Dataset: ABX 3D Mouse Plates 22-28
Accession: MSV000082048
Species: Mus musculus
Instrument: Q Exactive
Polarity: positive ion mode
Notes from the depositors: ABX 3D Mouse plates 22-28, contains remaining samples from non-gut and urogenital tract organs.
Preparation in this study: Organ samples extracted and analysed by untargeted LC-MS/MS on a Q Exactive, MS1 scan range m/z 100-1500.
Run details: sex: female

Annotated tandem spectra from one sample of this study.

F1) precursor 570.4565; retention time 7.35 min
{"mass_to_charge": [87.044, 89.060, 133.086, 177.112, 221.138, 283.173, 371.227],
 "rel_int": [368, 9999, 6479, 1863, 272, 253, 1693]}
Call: C29H64NO9+; most likely C29H60O9 as [M+NH4]+. No structure assigned. Class: Organooxygen compounds.
Candidates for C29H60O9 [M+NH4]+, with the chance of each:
  0.26 CCCCCCCCCCCC(C)OCCOCCOCCOCCOCCOCCOCCOCCO
  0.14 CCCCCCCCCCCCCOCCOCCOCCOCCOCCOCCOCCOCCO
  0.04 CCCCCCCCCCC(CC)OCCOCCOCCOCCOCCOCCOCCOCCO (in silico)
  0.03 CCCCCCC(CCCCCC)OCCOCCOCCOCCOCCOCCOCCOCCO (in silico)
  0.53 not listed
Assigned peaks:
  89.060: C4H9O2+
  133.086: C6H13O3+
  177.112: C8H17O4+
  371.227: C16H35O9+

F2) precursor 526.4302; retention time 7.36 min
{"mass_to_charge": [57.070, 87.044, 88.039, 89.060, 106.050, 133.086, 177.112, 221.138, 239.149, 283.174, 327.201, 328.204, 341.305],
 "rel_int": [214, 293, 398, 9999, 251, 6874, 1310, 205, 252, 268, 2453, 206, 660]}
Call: C27H60NO8+; most likely C27H56O8 as [M+NH4]+. No structure assigned. Class: Organooxygen compounds.
Candidates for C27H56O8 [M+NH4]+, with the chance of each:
  0.19 CCCCCCCCCCCCCOCCOCCOCCOCCOCCOCCOCCO
  0.10 CCCCCCCCCCCC(C)OCCOCCOCCOCCOCCOCCOCCO (in silico)
  0.71 not listed
Assigned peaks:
  327.201: C14H31O8+

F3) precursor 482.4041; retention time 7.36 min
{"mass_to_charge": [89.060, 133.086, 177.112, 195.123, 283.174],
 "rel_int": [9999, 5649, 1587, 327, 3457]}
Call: C25H56NO7+; most likely C25H52O7 as [M+NH4]+. No structure assigned. Class: Organooxygen compounds.
Candidates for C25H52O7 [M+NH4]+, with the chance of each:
  0.28 CCCCCCCCCCCCCOCCOCCOCCOCCOCCOCCO
  0.06 CCCCCCCCCCCC(C)OCCOCCOCCOCCOCCOCCO (in silico)
  0.66 not listed
Assigned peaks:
  283.174: C12H27O7+

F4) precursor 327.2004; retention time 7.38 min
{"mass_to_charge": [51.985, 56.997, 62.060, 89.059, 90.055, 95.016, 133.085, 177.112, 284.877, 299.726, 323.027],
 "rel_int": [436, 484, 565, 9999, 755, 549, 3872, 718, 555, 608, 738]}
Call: C14H30O8, seen as [M+H]+; assigned to heptaethylene glycol, OCCOCCOCCOCCOCCOCCOCCO. Class: Organooxygen compounds.
Candidates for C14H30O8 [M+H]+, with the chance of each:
  0.94 heptaethylene glycol, OCCOCCOCCOCCOCCOCCOCCO
  0.06 not listed
Assigned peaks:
  56.997: C2HO2+
  89.059: C4H9O2+ (piece *CCOCCO)
  133.085: C6H13O3+ (piece *CCOCCOCCO)
  177.112: C8H17O4+ (piece *CCOCCOCCOCCO)

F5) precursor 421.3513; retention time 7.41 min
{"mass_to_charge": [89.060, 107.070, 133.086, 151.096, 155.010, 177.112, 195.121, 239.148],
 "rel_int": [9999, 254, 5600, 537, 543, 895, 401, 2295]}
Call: C23H49O6+; most likely C23H48O6 as [M+H]+. No structure assigned. Class: Organooxygen compounds.
Candidates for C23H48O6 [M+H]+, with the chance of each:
  0.16 2-[2-[2-[2-(2-tridecoxyethoxy)ethoxy]ethoxy]ethoxy]ethanol, CCCCCCCCCCCCCOCCOCCOCCOCCOCCO
  0.08 CCCCCCCCCCCC(C)OCCOCCOCCOCCOCCO (in silico)
  0.76 not listed
Assigned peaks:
  151.096: C6H15O4+
  239.148: C10H23O6+

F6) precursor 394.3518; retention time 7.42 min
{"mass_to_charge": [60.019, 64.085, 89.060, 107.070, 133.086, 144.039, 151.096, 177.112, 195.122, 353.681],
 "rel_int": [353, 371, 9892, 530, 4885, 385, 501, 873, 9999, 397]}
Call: C21H48NO5+; most likely C21H44O5 as [M+NH4]+. No structure assigned. Class: Organooxygen compounds.
Candidates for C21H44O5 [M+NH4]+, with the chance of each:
  0.13 2-[2-[2-(2-tridecoxyethoxy)ethoxy]ethoxy]ethanol, CCCCCCCCCCCCCOCCOCCOCCOCCO
  0.06 2-[2-[2-(2-tridecan-7-yloxyethoxy)ethoxy]ethoxy]ethanol, CCCCCCC(CCCCCC)OCCOCCOCCOCCO
  0.04 CCCCCCCCCCCC(C)OCCOCCOCCOCCO (in silico)
  0.77 not listed
Assigned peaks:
  107.070: C4H11O3+
  151.096: C6H15O4+
  195.122: C8H19O5+

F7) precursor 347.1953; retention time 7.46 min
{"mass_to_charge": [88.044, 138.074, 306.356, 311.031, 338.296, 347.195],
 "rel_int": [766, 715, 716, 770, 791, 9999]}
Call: No annotation.

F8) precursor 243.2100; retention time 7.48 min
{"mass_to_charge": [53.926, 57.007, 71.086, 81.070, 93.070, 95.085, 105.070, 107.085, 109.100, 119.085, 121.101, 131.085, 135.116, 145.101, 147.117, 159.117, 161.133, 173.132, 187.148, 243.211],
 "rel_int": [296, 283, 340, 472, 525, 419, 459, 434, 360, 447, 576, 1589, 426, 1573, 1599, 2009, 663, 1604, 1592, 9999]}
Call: Ion formula C18H27+; adduct and structure open.
Candidates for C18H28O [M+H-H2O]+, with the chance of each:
  0.04 CCC=CCC=CCC=CC=CC(O)CC=CCC (in silico)
  0.03 CCC=CCC=CC=CC(O)CC=CCC=CCC (in silico)
  0.03 CCC=CCC=CCC=CCC=CC=CC(O)CC (in silico)
  0.90 not listed
Assigned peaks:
  71.086: C5H11+
  81.070: C6H9+
  93.070: C7H9+
  95.085: C7H11+
  105.070: C8H9+
  107.085: C8H11+
  109.100: C8H13+
  119.085: C9H11+
  121.101: C9H13+
  131.085: C10H11+
  135.116: C10H15+
  145.101: C11H13+
  147.117: C11H15+
  159.117: C12H15+
  161.133: C12H17+
  173.132: C13H17+
  187.148: C14H19+
  243.211: C18H27+ precursor

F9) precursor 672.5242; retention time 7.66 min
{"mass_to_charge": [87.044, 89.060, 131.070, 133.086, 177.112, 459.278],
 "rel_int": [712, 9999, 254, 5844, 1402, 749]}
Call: C34H74NO11+; most likely C34H70O11 as [M+NH4]+. No structure assigned. Class: Organooxygen compounds.
Candidates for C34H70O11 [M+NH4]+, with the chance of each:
  0.28 CCCCCCCCCCCCCCOCCOCCOCCOCCOCCOCCOCCOCCOCCOCCO
  0.05 CCCCCCCCCCCCC(C)OCCOCCOCCOCCOCCOCCOCCOCCOCCOCCO (in silico)
  0.67 not listed
Assigned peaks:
  87.044: C4H7O2+
  89.060: C4H9O2+
  133.086: C6H13O3+
  177.112: C8H17O4+
  459.278: C20H43O11+

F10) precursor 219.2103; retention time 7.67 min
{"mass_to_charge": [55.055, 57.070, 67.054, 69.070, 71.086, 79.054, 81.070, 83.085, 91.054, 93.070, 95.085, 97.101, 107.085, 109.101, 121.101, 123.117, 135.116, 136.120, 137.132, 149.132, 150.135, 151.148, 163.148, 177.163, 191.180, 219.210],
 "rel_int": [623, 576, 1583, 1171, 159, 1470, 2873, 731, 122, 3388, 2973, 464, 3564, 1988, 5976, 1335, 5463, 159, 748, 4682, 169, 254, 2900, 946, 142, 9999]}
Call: Ion formula C16H27+; adduct and structure open.
Assigned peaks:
  55.055: C4H7+
  57.070: C4H9+
  67.054: C5H7+
  69.070: C5H9+
  79.054: C6H7+
  81.070: C6H9+
  83.085: C6H11+
  93.070: C7H9+
  95.085: C7H11+
  97.101: C7H13+
  107.085: C8H11+
  109.101: C8H13+
  121.101: C9H13+
  123.117: C9H15+
  135.116: C10H15+
  137.132: C10H17+
  149.132: C11H17+
  151.148: C11H19+
  163.148: C12H19+
  177.163: C13H21+
  219.210: C16H27+ precursor

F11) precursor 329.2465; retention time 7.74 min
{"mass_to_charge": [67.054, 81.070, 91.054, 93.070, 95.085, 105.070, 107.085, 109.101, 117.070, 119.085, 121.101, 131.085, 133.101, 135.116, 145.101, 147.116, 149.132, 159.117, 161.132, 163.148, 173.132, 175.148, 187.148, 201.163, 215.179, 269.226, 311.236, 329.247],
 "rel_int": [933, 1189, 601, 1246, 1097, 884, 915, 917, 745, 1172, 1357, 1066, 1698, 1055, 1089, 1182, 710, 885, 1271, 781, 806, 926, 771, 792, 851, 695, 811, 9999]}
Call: Ion formula C22H33O2+; adduct and structure open. Class: Fatty Acyls.
Assigned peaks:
  67.054: C5H7+
  81.070: C6H9+
  91.054: C7H7+
  93.070: C7H9+
  95.085: C7H11+
  105.070: C8H9+
  107.085: C8H11+
  109.101: C8H13+
  117.070: C9H9+
  119.085: C9H11+
  121.101: C9H13+
  131.085: C10H11+
  133.101: C10H13+
  135.116: C10H15+
  145.101: C11H13+
  147.116: C11H15+
  149.132: C11H17+
  159.117: C12H15+
  161.132: C12H17+
  163.148: C12H19+
  173.132: C13H17+
  175.148: C13H19+
  187.148: C14H19+
  201.163: C15H21+
  215.179: C16H23+
  269.226: C20H29+
  311.236: C22H31O+
  329.247: C22H33O2+ precursor

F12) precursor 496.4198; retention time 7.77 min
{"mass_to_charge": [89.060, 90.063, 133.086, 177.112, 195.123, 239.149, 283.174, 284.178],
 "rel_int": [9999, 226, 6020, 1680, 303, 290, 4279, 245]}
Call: C26H58NO7+; most likely C26H54O7 as [M+NH4]+. No structure assigned. Class: Organooxygen compounds.
Candidates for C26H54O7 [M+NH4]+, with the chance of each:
  0.30 3,6,9,12,15,18-Hexaoxadotriacontan-1-ol, CCCCCCCCCCCCCCOCCOCCOCCOCCOCCOCCO
  0.07 CCCCCCCCCCCCC(C)OCCOCCOCCOCCOCCOCCO (in silico)
  0.63 not listed
Assigned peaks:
  283.174: C12H27O7+

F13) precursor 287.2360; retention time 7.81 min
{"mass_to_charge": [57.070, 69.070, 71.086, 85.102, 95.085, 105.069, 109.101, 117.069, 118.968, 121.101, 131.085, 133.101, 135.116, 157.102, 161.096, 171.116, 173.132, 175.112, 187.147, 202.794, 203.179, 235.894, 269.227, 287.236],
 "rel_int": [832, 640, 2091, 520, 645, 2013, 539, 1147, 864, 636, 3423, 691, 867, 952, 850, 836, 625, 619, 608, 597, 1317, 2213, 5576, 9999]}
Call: Ion formula C20H31O+; adduct and structure open.
Assigned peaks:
  57.070: C4H9+
  69.070: C5H9+
  71.086: C5H11+
  85.102: C6H13+
  95.085: C7H11+
  105.069: C8H9+
  109.101: C8H13+
  117.069: C9H9+
  121.101: C9H13+
  131.085: C10H11+
  133.101: C10H13+
  135.116: C10H15+
  157.102: C12H13+
  161.096: C11H13O+
  171.116: C13H15+
  173.132: C13H17+
  175.112: C12H15O+
  187.147: C14H19+
  203.179: C15H23+
  269.227: C20H29+
  287.236: C20H31O+ precursor

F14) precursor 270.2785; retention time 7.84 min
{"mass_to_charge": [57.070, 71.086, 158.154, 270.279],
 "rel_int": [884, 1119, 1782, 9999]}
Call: C17H36NO+; most likely C17H35NO as [M+H]+. No structure assigned.
Candidates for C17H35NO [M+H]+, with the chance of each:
  0.28 N,N-bis(2-ethylhexyl)formamide, CCCCC(CC)CN(C=O)CC(CC)CCCC
  0.06 N,N-dioctylformamide, CCCCCCCCN(C=O)CCCCCCCC
  0.04 N-octylnonanamide, CCCCCCCCNC(=O)CCCCCCCC
  0.62 not listed
Assigned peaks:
  57.070: C4H9+
  71.086: C5H11+
  158.154: C9H20NO+
  270.279: C17H36NO+ precursor

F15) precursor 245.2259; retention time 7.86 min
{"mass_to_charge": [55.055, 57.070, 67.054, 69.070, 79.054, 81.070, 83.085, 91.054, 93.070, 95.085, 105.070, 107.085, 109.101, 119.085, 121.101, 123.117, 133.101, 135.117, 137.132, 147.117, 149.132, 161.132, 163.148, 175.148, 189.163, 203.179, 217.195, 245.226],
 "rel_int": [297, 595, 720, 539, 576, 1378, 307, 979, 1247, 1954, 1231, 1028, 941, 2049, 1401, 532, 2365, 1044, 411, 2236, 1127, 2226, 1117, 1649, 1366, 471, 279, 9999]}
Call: Ion formula C18H29+; adduct and structure open.
Assigned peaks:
  55.055: C4H7+
  57.070: C4H9+
  67.054: C5H7+
  69.070: C5H9+
  79.054: C6H7+
  81.070: C6H9+
  83.085: C6H11+
  91.054: C7H7+
  93.070: C7H9+
  95.085: C7H11+
  105.070: C8H9+
  107.085: C8H11+
  109.101: C8H13+
  119.085: C9H11+
  121.101: C9H13+
  123.117: C9H15+
  133.101: C10H13+
  135.117: C10H15+
  137.132: C10H17+
  147.117: C11H15+
  149.132: C11H17+
  161.132: C12H17+
  163.148: C12H19+
  175.148: C13H19+
  189.163: C14H21+
  203.179: C15H23+
  217.195: C16H25+
  245.226: C18H29+ precursor

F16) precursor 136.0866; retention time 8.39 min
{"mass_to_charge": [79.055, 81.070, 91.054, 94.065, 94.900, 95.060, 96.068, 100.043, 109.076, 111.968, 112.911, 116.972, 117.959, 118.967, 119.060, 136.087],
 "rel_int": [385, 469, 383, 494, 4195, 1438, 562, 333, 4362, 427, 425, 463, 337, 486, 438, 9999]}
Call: Ion formula C7H10N3+; adduct and structure open.
Assigned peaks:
  79.055: C6H7+
  81.070: C6H9+
  94.065: C6H8N+
  95.060: C5H7N2+
  109.076: C6H9N2+
  119.060: C7H7N2+
  136.087: C7H10N3+ precursor

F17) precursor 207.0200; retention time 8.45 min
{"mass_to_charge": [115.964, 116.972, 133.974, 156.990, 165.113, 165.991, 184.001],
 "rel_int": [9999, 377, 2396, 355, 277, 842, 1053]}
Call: Not annotated.

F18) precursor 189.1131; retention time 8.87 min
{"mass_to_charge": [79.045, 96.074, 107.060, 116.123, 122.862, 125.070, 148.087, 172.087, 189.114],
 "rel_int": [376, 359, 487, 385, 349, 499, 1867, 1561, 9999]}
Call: Ion formula C10H13N4+; adduct and structure open.
Assigned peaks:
  107.060: C6H7N2+
  148.087: C8H10N3+
  172.087: C10H10N3+
  189.114: C10H13N4+ precursor

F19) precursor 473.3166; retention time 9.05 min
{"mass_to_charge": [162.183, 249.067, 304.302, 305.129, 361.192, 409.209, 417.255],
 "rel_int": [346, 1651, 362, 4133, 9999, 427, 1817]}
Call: C29H46O3P+; most likely C29H45O3P as [M+H]+. No structure assigned. Class: Benzene and substituted derivatives.
Candidates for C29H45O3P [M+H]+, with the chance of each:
  0.25 CC(C)(C)c1ccc(OP(C)(=O)Oc2ccc(C(C)(C)C)cc2C(C)(C)C)c(C(C)(C)C)c1
  0.14 bis(2,4-ditert-butylphenyl) methyl phosphite, COP(Oc1ccc(C(C)(C)C)cc1C(C)(C)C)Oc1ccc(C(C)(C)C)cc1C(C)(C)C
  0.11 Cc1cc(C(C)(C)C)c(OP(O)Oc2ccc(C(C)(C)C)cc2C(C)(C)C)c(C(C)(C)C)c1
  0.50 not listed
Assigned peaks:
  249.067: C13H14O3P+
  305.129: C17H22O3P+
  361.192: C21H30O3P+
  417.255: C25H38O3P+

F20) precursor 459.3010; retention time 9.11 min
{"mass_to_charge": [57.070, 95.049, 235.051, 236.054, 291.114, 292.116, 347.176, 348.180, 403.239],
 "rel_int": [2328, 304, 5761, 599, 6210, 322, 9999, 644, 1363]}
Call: C28H44O3P+; most likely C28H43O3P as [M+H]+. No structure assigned. Class: Benzene and substituted derivatives.
Candidates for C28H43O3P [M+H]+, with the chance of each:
  0.49 bis(2,4-ditert-butylphenyl) hydrogen phosphite, CC(C)(C)c1ccc(OP(O)Oc2ccc(C(C)(C)C)cc2C(C)(C)C)c(C(C)(C)C)c1
  0.03 bis(3,5-ditert-butylphenyl) hydrogen phosphite, CC(C)(C)c1cc(OP(O)Oc2cc(C(C)(C)C)cc(C(C)(C)C)c2)cc(C(C)(C)C)c1
  0.03 bis(3,4-ditert-butylphenyl) hydrogen phosphite, CC(C)(C)c1ccc(OP(O)Oc2ccc(C(C)(C)C)c(C(C)(C)C)c2)cc1C(C)(C)C
  0.45 not listed
Assigned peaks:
  57.070: C4H9+
  235.051: C12H12O3P+
  291.114: C16H20O3P+
  347.176: C20H28O3P+
  403.239: C24H36O3P+
